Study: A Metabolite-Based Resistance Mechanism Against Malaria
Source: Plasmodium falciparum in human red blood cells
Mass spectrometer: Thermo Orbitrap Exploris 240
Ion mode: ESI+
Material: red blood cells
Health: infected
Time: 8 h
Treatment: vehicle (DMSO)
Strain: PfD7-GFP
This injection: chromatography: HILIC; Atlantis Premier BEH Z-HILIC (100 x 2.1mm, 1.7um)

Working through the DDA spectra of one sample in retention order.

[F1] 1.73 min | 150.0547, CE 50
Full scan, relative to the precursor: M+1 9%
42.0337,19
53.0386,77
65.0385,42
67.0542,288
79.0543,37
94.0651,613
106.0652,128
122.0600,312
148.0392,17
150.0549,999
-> Ion formula C8H8NO2+; adduct and structure open. Likely class: Pyridines and derivatives.
Peak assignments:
  150.0549 precursor
  122.0600 C7H8NO+ (loss of CO)
  106.0652 C7H8N+ (loss of CO2)
  94.0651 C6H8N+ (loss of C2O2)
  79.0543 C6H7+ (loss of C2HNO2)
  67.0542 C5H7+ (loss of C3HNO2)
  65.0385 C5H5+ (loss of C3H3NO2)
  53.0386 C4H5+ (loss of C4H3NO2)

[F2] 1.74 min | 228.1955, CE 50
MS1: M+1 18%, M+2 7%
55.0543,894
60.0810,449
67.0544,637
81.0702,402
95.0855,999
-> Ion formula C13H26NO2+; adduct and structure open.
Peak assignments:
  95.0855 C7H11+
  81.0702 C6H9+
  67.0544 C5H7+
  60.0810 C3H10N+
  55.0543 C4H7+
Chance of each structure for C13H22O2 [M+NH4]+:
  0.28 Neryl propionate, CCC(=O)OCC=C(C)CCC=C(C)C
  0.72 none of these

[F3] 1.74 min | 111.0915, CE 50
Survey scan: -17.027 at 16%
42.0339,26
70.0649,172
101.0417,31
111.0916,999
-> Ion formula C6H11N2+; adduct and structure open.
Peak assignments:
  111.0916 precursor
  70.0649 C4H8N+ (loss of C2H3N)
  42.0339 C2H4N+ (loss of C4H7N)

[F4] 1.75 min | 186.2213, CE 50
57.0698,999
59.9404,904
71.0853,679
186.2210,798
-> Ion formula C12H28N+; adduct and structure open. Likely class: Organonitrogen compounds.
Peak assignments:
  186.2210 precursor
  71.0853 C5H11+
  57.0698 C4H9+

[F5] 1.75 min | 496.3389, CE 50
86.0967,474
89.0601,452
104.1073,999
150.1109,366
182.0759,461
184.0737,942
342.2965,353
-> Ion formula C24H51NO7P+; adduct and structure open. Likely class: Glycerophospholipids.
Peak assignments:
  184.0737 C5H15NO4P+
  104.1073 C5H14NO+
  86.0967 C5H12N+

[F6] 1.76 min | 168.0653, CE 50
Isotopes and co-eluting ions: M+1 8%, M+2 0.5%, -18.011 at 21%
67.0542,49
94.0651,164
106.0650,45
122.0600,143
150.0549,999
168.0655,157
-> Ion C8H10NO3+, likely [M+H]+ of C8H9NO3; structure open. Likely class: Pyridines and derivatives.
Peak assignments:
  168.0655 precursor
  150.0549 C8H8NO2+ (loss of H2O)
  122.0600 C7H8NO+ (loss of CH2O2)
  106.0650 C7H8N+ (loss of CH2O3)
  94.0651 C6H8N+ (loss of C2H2O3)
  67.0542 C5H7+
Chance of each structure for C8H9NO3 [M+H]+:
  0.15 Pyridoxal, Cc1ncc(CO)c(C=O)c1O
  0.85 none of these

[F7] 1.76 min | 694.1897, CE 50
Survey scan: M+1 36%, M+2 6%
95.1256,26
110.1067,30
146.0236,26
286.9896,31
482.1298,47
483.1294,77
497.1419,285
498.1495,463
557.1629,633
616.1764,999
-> Not annotated.

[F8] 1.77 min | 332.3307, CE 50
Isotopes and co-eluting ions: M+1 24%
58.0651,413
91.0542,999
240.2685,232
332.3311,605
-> Benzyl-dimethyl-tetradecylammonium, CCCCCCCCCCCCCC[N+](C)(C)Cc1ccccc1 or a close isomer (C23H42N, [M]+). Likely class: Benzene and substituted derivatives.
Peak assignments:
  332.3311 precursor
  240.2685 C16H34N+ (loss of C7H8)
  91.0542 C7H7+
  58.0651 C3H8N+
Chance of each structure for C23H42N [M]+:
  0.97 Benzyl-dimethyl-tetradecylammonium, CCCCCCCCCCCCCC[N+](C)(C)Cc1ccccc1
  0.03 none of these

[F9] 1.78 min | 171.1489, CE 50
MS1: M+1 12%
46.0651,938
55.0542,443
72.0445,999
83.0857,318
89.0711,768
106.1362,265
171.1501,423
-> C9H18N2O, seen as [M+H]+; assigned to 3-Cyclohexyl-1,1-dimethylurea, CN(C)C(=O)NC1CCCCC1. Likely class: Organic carbonic acids and derivatives.
Peak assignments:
  171.1501 precursor
  89.0711 C3H9N2O+ (loss of C6H10)
  83.0857 C6H11+ (*C1CCCCC1)
  72.0445 C3H6NO+ (loss of C6H13N)
  55.0542 C4H7+
  46.0651 C2H8N+
Chance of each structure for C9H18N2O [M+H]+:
  0.92 3-Cyclohexyl-1,1-dimethylurea, CN(C)C(=O)NC1CCCCC1
  0.08 none of these

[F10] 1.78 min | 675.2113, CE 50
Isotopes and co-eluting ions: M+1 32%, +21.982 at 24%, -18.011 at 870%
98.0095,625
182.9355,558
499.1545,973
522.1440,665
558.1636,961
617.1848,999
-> No confident match or formula.

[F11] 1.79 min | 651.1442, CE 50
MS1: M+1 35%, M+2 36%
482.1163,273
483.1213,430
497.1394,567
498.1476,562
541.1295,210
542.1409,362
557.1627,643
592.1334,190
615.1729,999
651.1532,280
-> Not annotated.

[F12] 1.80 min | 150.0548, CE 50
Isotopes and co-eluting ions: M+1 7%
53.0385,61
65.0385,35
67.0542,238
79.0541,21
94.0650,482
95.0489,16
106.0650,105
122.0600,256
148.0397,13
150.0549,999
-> Ion formula C8H8NO2+; adduct and structure open. Likely class: Pyridines and derivatives.
Peak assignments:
  150.0549 precursor
  122.0600 C7H8NO+ (loss of CO)
  106.0650 C7H8N+ (loss of CO2)
  94.0650 C6H8N+ (loss of C2O2)
  79.0541 C6H7+ (loss of C2HNO2)
  67.0542 C5H7+ (loss of C3HNO2)
  65.0385 C5H5+ (loss of C3H3NO2)
  53.0385 C4H5+ (loss of C4H3NO2)

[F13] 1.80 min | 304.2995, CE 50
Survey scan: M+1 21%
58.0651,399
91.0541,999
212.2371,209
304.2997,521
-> Benzododecinium, CCCCCCCCCCCC[N+](C)(C)Cc1ccccc1 or a close isomer (C21H38N, [M]+). Likely class: Benzene and substituted derivatives.
Peak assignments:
  304.2997 precursor
  212.2371 C14H30N+ (loss of C7H8)
  91.0541 C7H7+
  58.0651 C3H8N+
Chance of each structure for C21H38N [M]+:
  0.97 Benzododecinium, CCCCCCCCCCCC[N+](C)(C)Cc1ccccc1
  0.03 none of these

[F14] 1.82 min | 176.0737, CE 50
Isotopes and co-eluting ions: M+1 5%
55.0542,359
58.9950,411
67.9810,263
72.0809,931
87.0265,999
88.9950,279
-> Ion C7H14NO2S+, likely [M+H]+ of C7H13NO2S; structure open. Likely class: Carboxylic acids and derivatives.
Peak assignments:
  87.0265 C4H7S+ (loss of C3H7NO2)
  72.0809 C4H10N+
  58.9950 C2H3S+
  55.0542 C4H7+
Chance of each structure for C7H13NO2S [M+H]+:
  0.14 2-propyl-1,3-thiazolidine-4-carboxylic acid, CCCC1NC(C(=O)O)CS1
  0.08 2-propan-2-yl-1,3-thiazolidine-4-carboxylic acid, CC(C)C1NC(C(=O)O)CS1
  0.78 none of these

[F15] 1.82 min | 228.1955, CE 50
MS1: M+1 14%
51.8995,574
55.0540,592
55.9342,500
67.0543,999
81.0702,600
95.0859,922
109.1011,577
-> Ion formula C13H26NO2+; adduct and structure open.
Peak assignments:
  109.1011 C8H13+
  95.0859 C7H11+
  81.0702 C6H9+
  67.0543 C5H7+
  55.0540 C4H7+

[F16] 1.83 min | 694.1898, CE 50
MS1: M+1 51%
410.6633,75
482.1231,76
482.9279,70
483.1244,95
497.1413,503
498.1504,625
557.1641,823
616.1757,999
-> Unknown.

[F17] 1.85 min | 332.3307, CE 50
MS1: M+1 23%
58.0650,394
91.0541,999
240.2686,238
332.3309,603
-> Ion formula C23H42N+; adduct and structure open. Likely class: Benzene and substituted derivatives.
Peak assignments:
  332.3309 precursor
  240.2686 C16H34N+ (loss of C7H8)
  91.0541 C7H7+
  58.0650 C3H8N+

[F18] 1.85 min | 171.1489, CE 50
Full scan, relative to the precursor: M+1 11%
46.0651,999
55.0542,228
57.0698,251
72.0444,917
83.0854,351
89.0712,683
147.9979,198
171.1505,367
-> C9H18N2O, seen as [M+H]+; assigned to 3-Cyclohexyl-1,1-dimethylurea, CN(C)C(=O)NC1CCCCC1. Likely class: Organic carbonic acids and derivatives.
Peak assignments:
  171.1505 precursor
  89.0712 C3H9N2O+ (loss of C6H10)
  83.0854 C6H11+ (*C1CCCCC1)
  72.0444 C3H6NO+ (loss of C6H13N)
  57.0698 C4H9+
  55.0542 C4H7+
  46.0651 C2H8N+
Chance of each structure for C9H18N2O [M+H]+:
  0.92 3-Cyclohexyl-1,1-dimethylurea, CN(C)C(=O)NC1CCCCC1
  0.08 none of these

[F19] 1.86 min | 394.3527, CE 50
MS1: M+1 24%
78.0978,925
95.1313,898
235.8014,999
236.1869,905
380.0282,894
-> No annotation.

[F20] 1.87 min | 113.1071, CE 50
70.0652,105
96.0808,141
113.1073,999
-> Ion formula C6H13N2+; adduct and structure open.
Peak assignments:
  113.1073 precursor
  96.0808 C6H10N+ (loss of NH3)
  70.0652 C4H8N+ (loss of C2H5N)
Chance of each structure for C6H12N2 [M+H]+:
  0.06 2,4,5-trimethyl-2,3-dihydro-1H-imidazole, CC1=C(C)NC(C)N1
  0.06 5,6-dimethyl-1,2,3,6-tetrahydropyrazine, CC1=NCCNC1C
  0.06 1,2,3,6,7,8-hexahydro-1,4-diazocine, C1=NCCNCCC1
  0.03 1-[(2R)-pyrrolidin-2-yl]ethanimine, CC(=N)C1CCCN1
  0.79 none of these

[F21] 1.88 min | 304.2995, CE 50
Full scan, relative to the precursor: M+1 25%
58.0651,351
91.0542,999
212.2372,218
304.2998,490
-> Benzododecinium, CCCCCCCCCCCC[N+](C)(C)Cc1ccccc1 or a close isomer (C21H38N, [M]+). Likely class: Benzene and substituted derivatives.
Peak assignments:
  304.2998 precursor
  212.2372 C14H30N+ (loss of C7H8)
  91.0542 C7H7+
  58.0651 C3H8N+
Chance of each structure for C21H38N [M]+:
  0.97 Benzododecinium, CCCCCCCCCCCC[N+](C)(C)Cc1ccccc1
  0.03 none of these

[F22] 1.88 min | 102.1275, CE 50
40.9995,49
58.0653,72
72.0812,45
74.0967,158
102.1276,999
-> Ion C6H16N+, likely [M+H]+ of C6H15N; structure open. Likely class: Organonitrogen compounds.
Peak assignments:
  102.1276 precursor
  74.0967 C4H12N+ (loss of C2H4)
  72.0812 C4H10N+ (loss of C2H6)
  58.0653 C3H8N+ (loss of C3H8)
Chance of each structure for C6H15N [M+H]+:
  0.45 Triethylamine, CCN(CC)CC
  0.55 none of these

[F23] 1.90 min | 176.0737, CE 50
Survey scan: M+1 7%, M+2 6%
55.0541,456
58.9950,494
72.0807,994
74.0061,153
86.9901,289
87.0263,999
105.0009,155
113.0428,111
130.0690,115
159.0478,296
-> Ion C7H14NO2S+, likely [M+H]+ of C7H13NO2S; structure open. Likely class: Carboxylic acids and derivatives.
Peak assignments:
  159.0478 C7H11O2S+ (loss of NH3)
  130.0690 C6H12NS+ (loss of CH2O2)
  113.0428 C6H9S+ (loss of CH5NO2)
  105.0009 C3H5O2S+ (loss of C4H9N)
  87.0263 C4H7S+ (loss of C3H7NO2)
  86.9901 C3H3OS+ (loss of C4H11NO)
  74.0061 C2H4NS+
  72.0807 C4H10N+
  58.9950 C2H3S+
  55.0541 C4H7+
Chance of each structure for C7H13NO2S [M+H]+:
  0.42 2-propyl-1,3-thiazolidine-4-carboxylic acid, CCCC1NC(C(=O)O)CS1
  0.15 2-propan-2-yl-1,3-thiazolidine-4-carboxylic acid, CC(C)C1NC(C(=O)O)CS1
  0.43 none of these

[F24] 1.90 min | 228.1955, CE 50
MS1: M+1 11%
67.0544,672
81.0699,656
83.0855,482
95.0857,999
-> Ion formula C13H26NO2+; adduct and structure open.
Peak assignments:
  95.0857 C7H11+
  83.0855 C6H11+
  81.0699 C6H9+
  67.0544 C5H7+

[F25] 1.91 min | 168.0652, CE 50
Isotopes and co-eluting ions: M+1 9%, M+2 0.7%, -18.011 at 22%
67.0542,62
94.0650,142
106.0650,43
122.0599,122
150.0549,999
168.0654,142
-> Ion C8H10NO3+, likely [M+H]+ of C8H9NO3; structure open. Likely class: Pyridines and derivatives.
Peak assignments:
  168.0654 precursor
  150.0549 C8H8NO2+ (loss of H2O)
  122.0599 C7H8NO+ (loss of CH2O2)
  106.0650 C7H8N+ (loss of CH2O3)
  94.0650 C6H8N+ (loss of C2H2O3)
  67.0542 C5H7+
Chance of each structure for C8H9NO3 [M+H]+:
  0.15 Pyridoxal, Cc1ncc(CO)c(C=O)c1O
  0.85 none of these

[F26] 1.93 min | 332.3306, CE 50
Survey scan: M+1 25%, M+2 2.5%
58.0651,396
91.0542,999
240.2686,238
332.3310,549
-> Benzyl-dimethyl-tetradecylammonium, CCCCCCCCCCCCCC[N+](C)(C)Cc1ccccc1 or a close isomer (C23H42N, [M]+). Likely class: Benzene and substituted derivatives.
Peak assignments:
  332.3310 precursor
  240.2686 C16H34N+ (loss of C7H8)
  91.0542 C7H7+
  58.0651 C3H8N+
Chance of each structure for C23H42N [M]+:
  0.97 Benzyl-dimethyl-tetradecylammonium, CCCCCCCCCCCCCC[N+](C)(C)Cc1ccccc1
  0.03 none of these

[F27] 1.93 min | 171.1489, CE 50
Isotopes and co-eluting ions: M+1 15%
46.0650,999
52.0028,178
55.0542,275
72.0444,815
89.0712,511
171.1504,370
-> Ion C9H19N2O+, likely [M+H]+ of C9H18N2O; structure open. Likely class: Organic carbonic acids and derivatives.
Peak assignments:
  171.1504 precursor
  89.0712 C3H9N2O+ (loss of C6H10)
  72.0444 C3H6NO+ (loss of C6H13N)
  55.0542 C4H7+
  46.0650 C2H8N+
Chance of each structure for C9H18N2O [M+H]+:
  0.19 3-Cyclohexyl-1,1-dimethylurea, CN(C)C(=O)NC1CCCCC1
  0.81 none of these

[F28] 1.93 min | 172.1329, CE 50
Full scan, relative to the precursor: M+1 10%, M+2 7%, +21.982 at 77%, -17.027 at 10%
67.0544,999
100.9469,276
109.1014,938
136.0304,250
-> Ion formula C9H18NO2+; adduct and structure open.
Peak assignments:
  109.1014 C8H13+ (loss of CH5NO2)
  67.0544 C5H7+

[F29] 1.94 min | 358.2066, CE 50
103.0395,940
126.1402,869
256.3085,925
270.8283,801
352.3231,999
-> No annotation.

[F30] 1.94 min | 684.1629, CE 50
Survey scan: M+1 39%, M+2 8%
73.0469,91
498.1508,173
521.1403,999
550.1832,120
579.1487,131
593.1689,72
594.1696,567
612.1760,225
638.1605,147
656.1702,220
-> Unknown.

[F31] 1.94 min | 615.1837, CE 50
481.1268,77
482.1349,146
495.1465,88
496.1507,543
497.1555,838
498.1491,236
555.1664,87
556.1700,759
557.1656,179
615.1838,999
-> Unassigned.

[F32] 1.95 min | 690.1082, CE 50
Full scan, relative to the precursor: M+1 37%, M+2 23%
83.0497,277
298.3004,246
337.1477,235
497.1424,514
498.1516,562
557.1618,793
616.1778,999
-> Unknown.

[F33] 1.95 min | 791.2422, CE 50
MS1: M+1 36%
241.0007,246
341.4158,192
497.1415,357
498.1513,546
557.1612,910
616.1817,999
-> No annotation.

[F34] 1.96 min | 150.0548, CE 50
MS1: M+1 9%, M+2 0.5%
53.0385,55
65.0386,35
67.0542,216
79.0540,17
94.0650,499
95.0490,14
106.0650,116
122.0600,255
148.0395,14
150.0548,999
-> Ion formula C8H8NO2+; adduct and structure open. Likely class: Pyridines and derivatives.
Peak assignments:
  150.0548 precursor
  122.0600 C7H8NO+ (loss of CO)
  106.0650 C7H8N+ (loss of CO2)
  94.0650 C6H8N+ (loss of C2O2)
  67.0542 C5H7+ (loss of C3HNO2)
  65.0386 C5H5+ (loss of C3H3NO2)
  53.0385 C4H5+ (loss of C4H3NO2)

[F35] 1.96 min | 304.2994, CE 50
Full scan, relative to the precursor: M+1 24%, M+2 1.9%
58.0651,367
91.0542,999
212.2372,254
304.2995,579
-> Benzododecinium, CCCCCCCCCCCC[N+](C)(C)Cc1ccccc1 or a close isomer (C21H38N, [M]+). Likely class: Benzene and substituted derivatives.
Peak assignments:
  304.2995 precursor
  212.2372 C14H30N+ (loss of C7H8)
  91.0542 C7H7+
  58.0651 C3H8N+
Chance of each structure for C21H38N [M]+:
  0.97 Benzododecinium, CCCCCCCCCCCC[N+](C)(C)Cc1ccccc1
  0.03 none of these

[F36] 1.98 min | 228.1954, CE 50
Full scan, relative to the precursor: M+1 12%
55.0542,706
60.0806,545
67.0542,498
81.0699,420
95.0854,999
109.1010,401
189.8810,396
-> Ion formula C13H26NO2+; adduct and structure open.
Peak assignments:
  109.1010 C8H13+
  95.0854 C7H11+
  81.0699 C6H9+
  67.0542 C5H7+
  60.0806 C3H10N+
  55.0542 C4H7+

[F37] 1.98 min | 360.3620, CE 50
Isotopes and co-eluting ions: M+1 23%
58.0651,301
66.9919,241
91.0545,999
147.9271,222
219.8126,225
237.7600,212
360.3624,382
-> Ion formula C25H46N+; adduct and structure open. Likely class: Benzene and substituted derivatives.
Peak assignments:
  360.3624 precursor
  91.0545 C7H7+
  58.0651 C3H8N+

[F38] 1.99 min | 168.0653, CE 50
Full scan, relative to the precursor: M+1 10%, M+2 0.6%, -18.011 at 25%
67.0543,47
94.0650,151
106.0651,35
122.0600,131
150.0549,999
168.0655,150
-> Ion C8H10NO3+, likely [M+H]+ of C8H9NO3; structure open. Likely class: Pyridines and derivatives.
Peak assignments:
  168.0655 precursor
  150.0549 C8H8NO2+ (loss of H2O)
  122.0600 C7H8NO+ (loss of CH2O2)
  94.0650 C6H8N+ (loss of C2H2O3)
  67.0543 C5H7+
Chance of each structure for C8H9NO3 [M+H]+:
  0.15 Pyridoxal, Cc1ncc(CO)c(C=O)c1O
  0.85 none of these
